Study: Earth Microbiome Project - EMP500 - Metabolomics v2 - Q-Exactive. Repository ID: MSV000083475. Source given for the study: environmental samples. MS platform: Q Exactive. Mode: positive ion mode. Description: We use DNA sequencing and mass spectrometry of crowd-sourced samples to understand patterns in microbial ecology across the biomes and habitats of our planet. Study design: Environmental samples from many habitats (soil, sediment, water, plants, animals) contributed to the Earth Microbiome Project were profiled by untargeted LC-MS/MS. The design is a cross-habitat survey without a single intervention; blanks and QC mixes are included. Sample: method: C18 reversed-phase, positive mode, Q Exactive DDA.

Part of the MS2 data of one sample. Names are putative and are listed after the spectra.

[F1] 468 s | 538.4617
**++++ (above 60% of base peak)** 192.1382 [C12H18NO+]
**+++ (25-60%)** 191.1794 [C14H23+], 520.4519 [C36H58NO+ loss of H2O], 538.4613 [C36H60NO2+ precursor]
**++ (5-25%)** 95.0857 [C7H11+], 104.1069 [C5H14NO+], 109.1012 [C8H13+], 149.1326 [C11H17+], 163.1479 [C12H19+], 184.0730
[F2] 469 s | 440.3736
**++++ (above 60% of base peak)** 85.0285 [C4H5O2+]
**+++ (25-60%)** 440.3717 [C26H50NO4+ precursor]
**++ (5-25%)** 60.0812 [C3H10N+]
**+ (below 5%)** 57.0338, 57.0703, 81.0698, 83.0855, 135.1165, 144.1015, 340.3199
[F3] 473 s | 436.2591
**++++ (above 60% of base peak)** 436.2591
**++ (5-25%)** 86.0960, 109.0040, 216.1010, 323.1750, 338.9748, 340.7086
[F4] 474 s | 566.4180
**++++ (above 60% of base peak)** 104.1070 [C5H14NO+], 184.0733 [C5H15NO4P+]
**++ (5-25%)** 60.0812 [C3H10N+], 86.0965 [C5H12N+], 124.9997 [C2H6O4P+], 566.4199 [C29H61NO7P+ precursor]
**+ (below 5%)** 548.4056
[F5] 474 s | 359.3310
**++++ (above 60% of base peak)** 81.0700 [C6H9+], 95.0855 [C7H11+], 109.1011 [C8H13+], 359.3312 [C25H43O+ precursor]
**+++ (25-60%)** 69.0702 [C5H9+], 107.0854 [C8H11+], 121.1012, 123.1168 [C9H15+], 135.1167, 149.1324 [C11H17+]
[F6] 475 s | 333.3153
**++++ (above 60% of base peak)** 163.1481 [C12H19+]
**+++ (25-60%)** 149.1325 [C11H17+]
**++ (5-25%)** 69.0702 [C5H9+], 81.0700 [C6H9+], 95.0855 [C7H11+], 107.0855 [C8H11+], 109.1011 [C8H13+], 121.1011, 123.1167 [C9H15+], 333.3150 [C23H41O+ precursor]
[F7] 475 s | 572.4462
**++++ (above 60% of base peak)** 226.1226 [C15H16NO+]
**+++ (25-60%)** 105.0698 [C8H9+], 191.1792 [C14H23+], 554.4369 [C39H56NO+ loss of H2O], 572.4479 [C39H58NO2+ precursor]
**++ (5-25%)** 95.0855 [C7H11+], 109.1012 [C8H13+], 121.1009, 149.1322 [C11H17+], 163.1484 [C12H19+]
[F8] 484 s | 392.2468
**++++ (above 60% of base peak)** 140.0375 [C3H10NO3S+]
**++ (5-25%)** 69.0701 [C5H9+], 81.0700 [C6H9+], 95.0854 [C7H11+], 109.1012 [C8H13+], 392.2482 [C19H38NO5S+ precursor]
**+ (below 5%)** 67.0546, 83.0857 [C6H11+], 123.1166, 172.1119
[F9] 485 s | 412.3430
**++++ (above 60% of base peak)** 128.0705 [C6H10NO2+], 412.3410 [C24H46NO4+ precursor]
**+++ (25-60%)** 57.0704 [C4H9+], 80.0496 [C5H6N+], 82.0652 [C5H8N+], 98.0601 [C5H8NO+], 110.0600 [C6H8NO+], 126.0552 [C6H8NO2+], 366.3367 [C23H44NO2+ loss of CH2O2]
**++ (5-25%)** 71.0859 [C5H11+]
[F10] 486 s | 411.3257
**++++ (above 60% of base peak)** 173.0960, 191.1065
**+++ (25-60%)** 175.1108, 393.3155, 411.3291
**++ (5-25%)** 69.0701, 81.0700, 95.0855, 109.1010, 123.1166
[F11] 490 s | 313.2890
**++++ (above 60% of base peak)** 313.2889 [C23H37+ precursor]
**+++ (25-60%)** 243.2107 [C18H27+ loss of C5H10]
**++ (5-25%)** 95.0855 [C7H11+], 109.1013 [C8H13+], 123.1166 [C9H15+], 163.1483 [C12H19+], 175.1485 [C13H19+], 203.1796 [C15H23+], 217.1946 [C16H25+ loss of C7H12], 231.2104 [C17H27+ loss of C6H10]
[F12] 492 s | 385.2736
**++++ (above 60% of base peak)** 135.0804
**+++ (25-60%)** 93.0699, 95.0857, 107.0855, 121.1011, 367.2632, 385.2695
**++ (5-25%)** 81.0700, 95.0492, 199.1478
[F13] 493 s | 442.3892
**++++ (above 60% of base peak)** 85.0285 [C4H5O2+]
**+++ (25-60%)** 442.3889 [C26H52NO4+ precursor]
**++ (5-25%)** 60.0812 [C3H10N+]
**+ (below 5%)** 144.1015, 383.3163
[F14] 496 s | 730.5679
**++++ (above 60% of base peak)** 59.0496 [C3H7O+], 103.0754 [C5H11O2+]
**+++ (25-60%)** 57.0704 [C4H9+], 71.0858 [C5H11+], 89.0598 [C4H9O2+], 147.1016 [C7H15O3+], 184.0734 [C9H12O4+•]
**++ (5-25%)** 73.0651 [C4H9O+], 85.1014 [C6H13+], 133.0861 [C6H13O3+]
[F15] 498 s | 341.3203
**++++ (above 60% of base peak)** 163.1481 [C12H19+]
**+++ (25-60%)** 81.0700 [C6H9+], 95.0855 [C7H11+], 109.1012 [C8H13+], 149.1324 [C11H17+], 341.3203 [C25H41+ precursor]
**++ (5-25%)** 107.0854 [C8H11+], 121.1011, 123.1167 [C9H15+], 177.1638 [C13H21+]
[F16] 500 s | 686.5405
**++++ (above 60% of base peak)** 59.0496 [C3H7O+], 89.0598 [C4H9O2+], 103.0753 [C5H11O2+]
**+++ (25-60%)** 57.0703 [C4H9+], 71.0858 [C5H11+], 85.1012 [C6H13+], 147.1015 [C7H15O3+]
**++ (5-25%)** 73.0650 [C4H9O+], 117.0916 [C6H13O2+], 133.0869 [C6H13O3+]
[F17] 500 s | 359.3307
**++++ (above 60% of base peak)** 191.1792 [C14H23+]
**+++ (25-60%)** 95.0854 [C7H11+], 109.1013 [C8H13+], 163.1482 [C12H19+], 359.3317 [C25H43O+ precursor]
**++ (5-25%)** 69.0702 [C5H9+], 81.0700 [C6H9+], 121.1013, 135.1167, 149.1326 [C11H17+]
[F18] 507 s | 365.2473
**++++ (above 60% of base peak)** 365.2463 [C25H33O2+ precursor]
**+++ (25-60%)** 159.0443 [C10H7O2+]
**++ (5-25%)** 81.0705 [C6H9+], 161.0596 [C10H9O2+], 173.0595 [C11H9O2+]
**+ (below 5%)** 69.0702 [C5H9+], 135.8847, 258.2344 [C19H30+•]
[F19] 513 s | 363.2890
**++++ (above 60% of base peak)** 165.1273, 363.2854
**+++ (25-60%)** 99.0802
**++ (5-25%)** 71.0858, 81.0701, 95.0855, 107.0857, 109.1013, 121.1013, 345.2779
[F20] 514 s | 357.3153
**++++ (above 60% of base peak)** 357.3150 [C25H41O+ precursor]
**+++ (25-60%)** 81.0700 [C6H9+], 95.0855 [C7H11+], 107.0855 [C8H11+], 109.1011 [C8H13+], 135.1167
**++ (5-25%)** 121.1010, 149.1324 [C11H17+], 163.1479 [C12H19+], 189.1637 [C14H21+]
[F21] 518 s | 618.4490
**++++ (above 60% of base peak)** 104.1069 [C5H14NO+], 184.0732 [C5H15NO4P+]
**++ (5-25%)** 60.0812 [C3H10N+], 86.0965 [C5H12N+], 124.9996 [C2H6O4P+], 618.4510 [C33H65NO7P+ precursor]
**+ (below 5%)** 600.4409
[F22] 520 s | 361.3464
**++++ (above 60% of base peak)** 163.1481 [C12H19+]
**+++ (25-60%)** 109.1012 [C8H13+], 149.1330 [C11H17+]
**++ (5-25%)** 69.0702 [C5H9+], 81.0699 [C6H9+], 95.0854 [C7H11+], 107.0855 [C8H11+], 121.1018, 123.1169 [C9H15+], 361.3473 [C25H45O+ precursor]
[F23] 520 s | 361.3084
**++++ (above 60% of base peak)** 361.3080 [C22H42NaO2+ precursor]
**+++ (25-60%)** 163.1483 [C12H19+]
**++ (5-25%)** 69.0702 [C5H9+], 81.0699 [C6H9+], 95.0855 [C7H11+], 109.1011 [C8H13+], 121.1008, 149.1328 [C11H17+], 191.1785 [C14H23+], 343.3324
[F24] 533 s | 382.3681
**++++ (above 60% of base peak)** 76.0759 [C3H10NO+]
**+++ (25-60%)** 58.0656 [C3H8N+], 382.3678 [C24H48NO2+ precursor]
**++ (5-25%)** 69.0702 [C5H9+]
**+ (below 5%)** 71.0859, 78.0324, 81.0701, 109.1012, 111.8557, 351.3235
[F25] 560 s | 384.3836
**++++ (above 60% of base peak)** 76.0759 [C3H10NO+]
**+++ (25-60%)** 58.0656 [C3H8N+]
**++ (5-25%)** 353.3418 [C23H45O2+ loss of CH5N], 384.3843 [C24H50NO2+ precursor]
**+ (below 5%)** 88.0335, 343.6735

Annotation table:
F1 (538.4617): Composition C36H60NO2+; not identified further.
F2 (440.3736): Composition C26H50NO4+; not identified further. Class: Fatty Acyls.
F3 (436.2591): Not annotated.
F4 (566.4180): Fragments are those of a lysophosphatidylcholine. Mass fits LPC 21:0, C29H60NO7P, as [M+H]+.
F5 (359.3310): Composition C25H43O+; not identified further.
F6 (333.3153): Composition C23H41O+; not identified further. Class: Prenol lipids.
F7 (572.4462): Formula only (level 4): ion C39H58NO2+; adduct uncertain.
F8 (392.2468): Best ion formula, uncertain: C19H38NO5S+.
F9 (412.3430): Precursor ion composition C24H46NO4+; no structure assigned.
F10 (411.3257): No confident match or formula.
F11 (313.2890): Composition C23H37+; not identified further.
F12 (385.2736): Unassigned.
F13 (442.3892): Level 3: CAR 19:0 | C26H51NO4 | [M+H]+. The spectrum gives chain length, not branching or attachment site.
F14 (730.5679): C37H80NO12+; most likely C37H76O12 as [M+NH4]+. No structure assigned. Class: Organooxygen compounds.
Candidates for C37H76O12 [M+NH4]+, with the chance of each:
- CCCCCCCCCCCCCCOCCOCCOCCOCCOCCOCCOCCOCCOCCOCCOCCOC (in silico): 19%
- CCCCCCCCCCCCCCCOCCOCCOCCOCCOCCOCCOCCOCCOCCOCCOCCO: 5%
- none of these: 76%
F15 (341.3203): Composition C25H41+; not identified further.
F16 (686.5405): C35H76NO11+; most likely C35H72O11 as [M+NH4]+. No structure assigned. Class: Organooxygen compounds.
Candidates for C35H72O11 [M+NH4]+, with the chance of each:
- CCCCCCCCCCCCCCOCCOCCOCCOCCOCCOCCOCCOCCOCCOCCOC (in silico): 19%
- CCCCCCCCCCCCCCCOCCOCCOCCOCCOCCOCCOCCOCCOCCOCCO: 5%
- none of these: 76%
F17 (359.3307): Composition C25H43O+; not identified further.
F18 (365.2473): Best ion formula, uncertain: C25H33O2+.
F19 (363.2890): No confident match or formula.
F20 (357.3153): Level 3: related to the [M+H-2H2O]+ ion of Protopanaxadiol, CC(C)=CCCC(C)(O)C1CCC2(C)C1C(O)CC1C3(C)CCC(O)C(C)(C)C3CCC12C, with -C5H8 (-68.0626 Da). Ion formula C25H41O+. The link is tentative.
F21 (618.4490): Best ion formula, uncertain: C33H65NO7P+. Class: Glycerophospholipids.
F22 (361.3464): Composition C25H45O+; not identified further.
F23 (361.3084): Composition C22H42NaO2+; not identified further. Another ion of the same compound would help confirm this.
F24 (382.3681): Composition C24H48NO2+; not identified further.
F25 (384.3836): Composition C24H50NO2+; not identified further. Class: Fatty Acyls.
